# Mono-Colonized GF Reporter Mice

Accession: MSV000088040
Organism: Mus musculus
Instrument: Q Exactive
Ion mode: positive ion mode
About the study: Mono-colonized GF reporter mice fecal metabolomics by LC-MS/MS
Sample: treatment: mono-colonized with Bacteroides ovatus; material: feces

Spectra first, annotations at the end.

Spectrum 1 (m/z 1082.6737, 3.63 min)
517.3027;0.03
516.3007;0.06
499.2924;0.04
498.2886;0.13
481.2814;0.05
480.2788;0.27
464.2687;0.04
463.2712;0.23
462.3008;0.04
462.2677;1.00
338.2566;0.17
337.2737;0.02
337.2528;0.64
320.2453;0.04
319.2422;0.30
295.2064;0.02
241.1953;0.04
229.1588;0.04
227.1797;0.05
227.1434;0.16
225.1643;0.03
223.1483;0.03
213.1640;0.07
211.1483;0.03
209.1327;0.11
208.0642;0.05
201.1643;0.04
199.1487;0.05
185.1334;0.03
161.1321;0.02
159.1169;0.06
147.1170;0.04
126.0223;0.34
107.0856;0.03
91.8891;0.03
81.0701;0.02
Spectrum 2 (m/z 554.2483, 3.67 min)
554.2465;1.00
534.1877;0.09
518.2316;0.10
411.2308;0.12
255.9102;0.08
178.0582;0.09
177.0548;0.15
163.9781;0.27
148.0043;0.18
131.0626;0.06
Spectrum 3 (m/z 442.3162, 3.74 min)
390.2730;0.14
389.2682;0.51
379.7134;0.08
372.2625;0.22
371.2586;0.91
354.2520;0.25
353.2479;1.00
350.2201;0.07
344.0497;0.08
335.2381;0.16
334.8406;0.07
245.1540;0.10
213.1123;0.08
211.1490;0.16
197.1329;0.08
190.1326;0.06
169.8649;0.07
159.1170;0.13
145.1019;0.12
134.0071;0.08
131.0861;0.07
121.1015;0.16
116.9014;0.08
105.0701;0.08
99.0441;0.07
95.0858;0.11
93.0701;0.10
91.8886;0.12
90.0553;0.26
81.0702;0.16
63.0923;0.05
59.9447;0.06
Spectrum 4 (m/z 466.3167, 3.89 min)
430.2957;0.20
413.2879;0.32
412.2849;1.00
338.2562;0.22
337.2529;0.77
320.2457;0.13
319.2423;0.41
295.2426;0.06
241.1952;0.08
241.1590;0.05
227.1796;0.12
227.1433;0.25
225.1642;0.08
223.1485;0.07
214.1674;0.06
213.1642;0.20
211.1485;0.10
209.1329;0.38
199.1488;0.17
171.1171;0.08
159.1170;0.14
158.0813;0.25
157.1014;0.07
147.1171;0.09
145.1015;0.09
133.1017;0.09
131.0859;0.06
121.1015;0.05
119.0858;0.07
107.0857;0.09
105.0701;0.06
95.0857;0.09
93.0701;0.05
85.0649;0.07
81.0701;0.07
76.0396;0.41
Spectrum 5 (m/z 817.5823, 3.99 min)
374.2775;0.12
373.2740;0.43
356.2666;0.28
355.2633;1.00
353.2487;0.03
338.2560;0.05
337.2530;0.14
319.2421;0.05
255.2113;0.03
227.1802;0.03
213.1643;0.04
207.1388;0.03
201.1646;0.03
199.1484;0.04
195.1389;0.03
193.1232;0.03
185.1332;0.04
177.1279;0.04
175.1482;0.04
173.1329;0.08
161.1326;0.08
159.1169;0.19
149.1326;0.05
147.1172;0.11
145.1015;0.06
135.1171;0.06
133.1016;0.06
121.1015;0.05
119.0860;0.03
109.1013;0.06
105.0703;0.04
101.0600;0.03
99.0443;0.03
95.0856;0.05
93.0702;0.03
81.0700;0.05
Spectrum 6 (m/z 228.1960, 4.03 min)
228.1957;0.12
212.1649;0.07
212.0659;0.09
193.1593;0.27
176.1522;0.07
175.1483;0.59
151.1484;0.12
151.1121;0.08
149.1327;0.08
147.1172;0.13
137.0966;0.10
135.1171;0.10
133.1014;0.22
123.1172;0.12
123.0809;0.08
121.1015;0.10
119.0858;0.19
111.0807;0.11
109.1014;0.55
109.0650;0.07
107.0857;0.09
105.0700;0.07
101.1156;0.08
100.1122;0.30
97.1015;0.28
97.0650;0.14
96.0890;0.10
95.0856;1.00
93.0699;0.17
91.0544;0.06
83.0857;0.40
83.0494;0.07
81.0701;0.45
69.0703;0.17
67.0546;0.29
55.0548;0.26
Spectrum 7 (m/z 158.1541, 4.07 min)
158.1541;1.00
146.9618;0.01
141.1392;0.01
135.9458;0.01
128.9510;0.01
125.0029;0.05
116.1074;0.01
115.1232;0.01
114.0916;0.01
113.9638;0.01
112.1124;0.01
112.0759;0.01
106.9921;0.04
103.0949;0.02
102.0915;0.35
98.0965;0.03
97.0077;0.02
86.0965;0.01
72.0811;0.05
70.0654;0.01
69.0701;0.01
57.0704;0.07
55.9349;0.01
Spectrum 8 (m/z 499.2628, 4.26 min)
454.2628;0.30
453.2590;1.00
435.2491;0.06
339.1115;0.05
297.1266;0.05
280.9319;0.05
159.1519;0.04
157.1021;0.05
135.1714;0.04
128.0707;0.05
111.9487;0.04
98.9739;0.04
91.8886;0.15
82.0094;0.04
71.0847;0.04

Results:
1 (1082.6737): No annotation.
2 (554.2483): No annotation.
3 (442.3162): Ion formula C24H44NO6+; adduct and structure open.
Peaks:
81.0702 = C6H9+
93.0701 = C7H9+
95.0858 = C7H11+
99.0441 = C5H7O2+
105.0701 = C8H9+
121.1015 = C9H13+
131.0861 = C10H11+
145.1019 = C11H13+
159.1170 = C12H15+
197.1329 = C15H17+
211.1490 = C16H19+
213.1123 = C11H17O4+
353.2479 = C24H33O2+ loss of H11NO4
371.2586 = C24H35O3+ loss of H9NO3
389.2682 = C24H37O4+ loss of 2 H2O + NH3
4 (466.3167): Putatively glycocholic acid (C26H43NO6, [M+H]+): CC(CCC(=O)NCC(=O)O)C1CCC2C3C(O)CC4CC(O)CCC4(C)C3CC(O)C12C.
Peaks:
76.0396 = C2H6NO2+
81.0701 = C6H9+
93.0701 = C7H9+
95.0857 = C7H11+
105.0701 = C8H9+
107.0857 = C8H11+
119.0858 = C9H11+
121.1015 = C9H13+
131.0859 = C10H11+
133.1017 = C10H13+
145.1015 = C11H13+
147.1171 = C11H15+
157.1014 = C12H13+
158.0813 = C7H12NO3+
159.1170 = C12H15+
171.1171 = C13H15+
199.1488 = C15H19+
209.1329 = C16H17+
211.1485 = C16H19+
213.1642 = C16H21+
223.1485 = C17H19+
225.1642 = C17H21+
227.1433 = C16H19O+
227.1796 = C17H23+
241.1952 = C18H25+
319.2423 = C24H31+ loss of C2H13NO6
337.2529 = C24H33O+ loss of C2H11NO5
412.2849 = C26H38NO3+ loss of 3 H2O
430.2957 = C26H40NO4+ loss of 2 H2O
5 (817.5823): Ion formula C48H81O10+; adduct and structure open. Likely class: Steroids and steroid derivatives.
Peaks:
81.0700 = C6H9+
95.0856 = C7H11+
109.1013 = C8H13+
121.1015 = C9H13+
133.1016 = C10H13+
135.1171 = C10H15+
145.1015 = C11H13+
147.1172 = C11H15+
149.1326 = C11H17+
159.1169 = C12H15+
161.1326 = C12H17+
173.1329 = C13H17+
175.1482 = C13H19+
177.1279 = C12H17O+
199.1484 = C15H19+
213.1643 = C16H21+
319.2421 = C24H31+
337.2530 = C24H33O+
355.2633 = C24H35O2+
373.2740 = C24H37O3+
Chance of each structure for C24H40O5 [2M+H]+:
30% Muricholic acid, CC(CCC(=O)O)C1CCC2C3C(O)C(O)C4CC(O)CCC4(C)C3CCC12C
70% something else
6 (228.1960): Ion formula C13H26NO2+; adduct and structure open.
Peaks:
55.0548 = C4H7+ loss of C9H19NO2
67.0546 = C5H7+ loss of C8H19NO2
69.0703 = C5H9+ loss of C8H17NO2
81.0701 = C6H9+ loss of C7H17NO2
83.0494 = C5H7O+ loss of C8H19NO
83.0857 = C6H11+ loss of C7H15NO2
91.0544 = C7H7+ loss of C6H19NO2
93.0699 = C7H9+ loss of C6H17NO2
95.0856 = C7H11+ loss of C6H15NO2
97.0650 = C6H9O+ loss of C7H17NO
97.1015 = C7H13+ loss of C6H13NO2
100.1122 = C6H14N+ loss of C7H12O2
105.0700 = C8H9+ loss of C5H17NO2
107.0857 = C8H11+ loss of C5H15NO2
109.0650 = C7H9O+ loss of C6H17NO
109.1014 = C8H13+ loss of C5H13NO2
111.0807 = C7H11O+ loss of C6H15NO
119.0858 = C9H11+ loss of C4H15NO2
121.1015 = C9H13+ loss of C4H13NO2
123.0809 = C8H11O+ loss of C5H15NO
123.1172 = C9H15+ loss of C4H11NO2
133.1014 = C10H13+ loss of C3H13NO2
135.1171 = C10H15+ loss of C3H11NO2
147.1172 = C11H15+ loss of C2H11NO2
149.1327 = C11H17+ loss of C2H9NO2
151.1121 = C10H15O+ loss of C3H11NO
151.1484 = C11H19+ loss of C2H7NO2
175.1483 = C13H19+ loss of 2 H2O + NH3
193.1593 = C13H21O+ loss of H2O + NH3
212.1649 = C12H22NO2+ loss of CH4
228.1957 = C13H26NO2+ (precursor)
7 (158.1541): Ion formula C9H20NO+; adduct and structure open.
Peaks:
57.0704 = C4H9+ loss of C5H11NO
72.0811 = C4H10N+ loss of C5H10O
98.0965 = C6H12N+ loss of C3H8O
102.0915 = C5H12NO+ loss of C4H8
158.1541 = C9H20NO+ (precursor)
8 (499.2628): Unassigned.
